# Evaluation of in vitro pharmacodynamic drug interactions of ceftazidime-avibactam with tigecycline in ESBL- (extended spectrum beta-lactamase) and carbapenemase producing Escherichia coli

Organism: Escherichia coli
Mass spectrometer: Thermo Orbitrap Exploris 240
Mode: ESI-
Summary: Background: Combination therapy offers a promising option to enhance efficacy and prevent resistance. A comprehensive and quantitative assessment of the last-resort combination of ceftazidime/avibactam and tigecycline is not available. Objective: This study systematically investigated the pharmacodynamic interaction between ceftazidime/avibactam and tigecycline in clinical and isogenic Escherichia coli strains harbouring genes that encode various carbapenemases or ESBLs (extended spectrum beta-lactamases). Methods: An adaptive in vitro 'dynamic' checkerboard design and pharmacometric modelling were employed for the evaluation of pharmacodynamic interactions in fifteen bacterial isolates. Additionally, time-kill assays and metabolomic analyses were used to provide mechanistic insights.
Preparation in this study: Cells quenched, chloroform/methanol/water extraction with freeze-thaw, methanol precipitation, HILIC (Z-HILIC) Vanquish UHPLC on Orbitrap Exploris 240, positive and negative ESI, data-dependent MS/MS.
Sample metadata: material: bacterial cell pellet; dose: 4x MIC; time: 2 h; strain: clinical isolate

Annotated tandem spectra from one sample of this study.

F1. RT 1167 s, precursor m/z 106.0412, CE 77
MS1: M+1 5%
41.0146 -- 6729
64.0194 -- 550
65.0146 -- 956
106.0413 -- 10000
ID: Likely formula C5H5N3 ([M-H]-, ion C5H4N3-).
Chance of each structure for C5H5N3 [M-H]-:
5-ethynyl-1H-imidazol-2-amine, C#Cc1cnc(N)[nH]1 (10%)
CC(CC#N)=NC#N (in silico) (4%)
none of these (86%)
Peak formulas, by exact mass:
106.0413 precursor
65.0146 C3HN2-
64.0194 C4H2N-

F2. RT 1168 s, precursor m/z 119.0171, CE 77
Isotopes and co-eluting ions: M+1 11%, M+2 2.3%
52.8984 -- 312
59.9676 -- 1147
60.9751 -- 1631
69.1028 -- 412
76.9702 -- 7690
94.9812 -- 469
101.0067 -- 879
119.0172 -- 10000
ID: Best ion formula, uncertain: C4H7O2S-. Likely class: Sulfonyls.
Peak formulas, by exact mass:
119.0172 precursor
101.0067 C4H5OS-
76.9702 CHO2S-
60.9751 CHOS-

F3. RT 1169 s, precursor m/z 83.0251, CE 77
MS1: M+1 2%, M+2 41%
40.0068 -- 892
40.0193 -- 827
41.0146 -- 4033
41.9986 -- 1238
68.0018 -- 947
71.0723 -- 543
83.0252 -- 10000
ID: Composition C3H3N2O-; not identified further.
Peak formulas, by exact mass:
83.0252 precursor
68.0018 C2N2O-•
41.9986 CNO-
40.0193 C2H2N-

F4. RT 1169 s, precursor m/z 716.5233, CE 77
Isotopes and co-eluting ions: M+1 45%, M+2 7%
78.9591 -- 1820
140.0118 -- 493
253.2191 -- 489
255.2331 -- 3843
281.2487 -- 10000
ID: [M-H]- of PE 16:0_18:1, C39H76NO8P (rule-based lipid annotation). Double-bond positions are not determined.
Peak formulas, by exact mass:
281.2487 C18H33O2-
255.2331 C16H31O2-
140.0118 C2H7NO4P-
78.9591 O3P-

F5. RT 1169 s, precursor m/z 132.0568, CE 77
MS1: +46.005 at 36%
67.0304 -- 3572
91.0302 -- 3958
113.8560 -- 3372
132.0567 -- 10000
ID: Likely formula C7H7N3 ([M-H]-, ion C7H6N3-).
Chance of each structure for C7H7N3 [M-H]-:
2-(1H-pyrrol-2-yl)-1H-imidazole, c1c[nH]c(-c2ncc[nH]2)c1 (10%)
none of these (90%)
Peak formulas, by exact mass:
132.0567 precursor
91.0302 C5H3N2-
67.0304 C3H3N2-

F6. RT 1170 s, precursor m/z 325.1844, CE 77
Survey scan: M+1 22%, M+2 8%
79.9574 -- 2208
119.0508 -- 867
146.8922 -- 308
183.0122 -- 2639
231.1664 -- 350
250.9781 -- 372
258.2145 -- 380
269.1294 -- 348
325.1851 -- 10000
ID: Likely formula C18H30O3S ([M-H]-, ion C18H29O3S-). Likely class: Benzene and substituted derivatives.
Chance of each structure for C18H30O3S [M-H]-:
4-dodecan-3-ylbenzenesulfonic acid, CCCCCCCCCC(CC)c1ccc(S(=O)(=O)O)cc1 (14%)
2-dodecan-3-ylbenzenesulfonic acid, CCCCCCCCCC(CC)c1ccccc1S(=O)(=O)O (5%)
4-dodecan-2-ylbenzenesulfonic acid, CCCCCCCCCCC(C)c1ccc(S(=O)(=O)O)cc1 (5%)
none of these (76%)
Peak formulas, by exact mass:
325.1851 precursor
183.0122 C8H7O3S-
119.0508 C8H7O-

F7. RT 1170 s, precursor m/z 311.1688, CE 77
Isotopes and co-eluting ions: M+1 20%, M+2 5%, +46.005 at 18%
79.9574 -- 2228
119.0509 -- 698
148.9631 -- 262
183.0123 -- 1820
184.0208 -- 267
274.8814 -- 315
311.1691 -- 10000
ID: Likely formula C17H28O3S ([M-H]-, ion C17H27O3S-). Likely class: Benzene and substituted derivatives.
Chance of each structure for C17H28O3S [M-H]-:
4-undecan-3-ylbenzenesulfonic acid, CCCCCCCCC(CC)c1ccc(S(=O)(=O)O)cc1 (14%)
4-undecan-2-ylbenzenesulfonic acid, CCCCCCCCCC(C)c1ccc(S(=O)(=O)O)cc1 (8%)
none of these (78%)
Peak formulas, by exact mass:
311.1691 precursor
184.0208 C8H8O3S-•
183.0123 C8H7O3S-
119.0509 C8H7O-

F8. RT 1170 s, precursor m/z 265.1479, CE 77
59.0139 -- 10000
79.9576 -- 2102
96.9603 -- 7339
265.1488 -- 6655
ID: Likely formula C12H26O4S ([M-H]-, ion C12H25O4S-). Likely class: Organic sulfuric acids and derivatives.
Chance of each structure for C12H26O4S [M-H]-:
Dodecyl sulfate, CCCCCCCCCCCCOS(=O)(=O)O (26%)
none of these (74%)
Peak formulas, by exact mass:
265.1488 precursor
96.9603 HO4S-
59.0139 C2H3O2-

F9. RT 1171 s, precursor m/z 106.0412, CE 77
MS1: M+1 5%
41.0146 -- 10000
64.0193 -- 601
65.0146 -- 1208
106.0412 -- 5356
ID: Likely formula C5H5N3 ([M-H]-, ion C5H4N3-).
Chance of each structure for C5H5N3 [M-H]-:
5-ethynyl-1H-imidazol-2-amine, C#Cc1cnc(N)[nH]1 (10%)
CC(CC#N)=NC#N (in silico) (4%)
none of these (86%)
Peak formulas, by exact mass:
106.0412 precursor
65.0146 C3HN2-
64.0193 C4H2N-

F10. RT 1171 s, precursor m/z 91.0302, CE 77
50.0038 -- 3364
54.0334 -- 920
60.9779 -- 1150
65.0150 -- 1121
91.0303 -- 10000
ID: Likely formula C5H4N2 ([M-H]-, ion C5H3N2-).
Chance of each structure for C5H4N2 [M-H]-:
Pyrrole-2-carbonitrile, N#Cc1ccc[nH]1 (11%)
1H-pyrrole-3-carbonitrile, N#Cc1cc[nH]c1 (8%)
3H-pyrrole-2-carbonitrile, N#CC1=NC=CC1 (5%)
none of these (76%)
Peak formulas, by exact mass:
91.0303 precursor
65.0150 C3HN2-
50.0038 C3N-

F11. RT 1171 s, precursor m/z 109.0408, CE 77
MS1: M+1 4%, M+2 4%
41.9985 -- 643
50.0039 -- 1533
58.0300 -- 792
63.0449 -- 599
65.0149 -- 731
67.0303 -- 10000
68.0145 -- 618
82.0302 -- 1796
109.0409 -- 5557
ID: Likely formula C5H6N2O ([M-H]-, ion C5H5N2O-).
Chance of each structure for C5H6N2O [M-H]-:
N-[(Z)-2-cyanoethenyl]acetamide, CC(=O)NC=CC#N (31%)
N-(1-cyanoethenyl)acetamide, C=C(C#N)NC(C)=O (12%)
1-Acetylimidazole, CC(=O)n1ccnc1 (4%)
none of these (53%)
Peak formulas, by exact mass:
109.0409 precursor
82.0302 C4H4NO-
68.0145 C3H2NO-
67.0303 C3H3N2-
65.0149 C3HN2-
50.0039 C3N-
41.9985 CNO-

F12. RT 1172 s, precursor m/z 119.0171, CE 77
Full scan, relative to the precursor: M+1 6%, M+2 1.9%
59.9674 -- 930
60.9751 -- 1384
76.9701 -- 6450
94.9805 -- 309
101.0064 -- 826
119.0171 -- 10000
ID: Best ion formula, uncertain: C4H7O2S-. Likely class: Sulfonyls.
Peak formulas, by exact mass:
119.0171 precursor
101.0064 C4H5OS-
76.9701 CHO2S-
60.9751 CHOS-
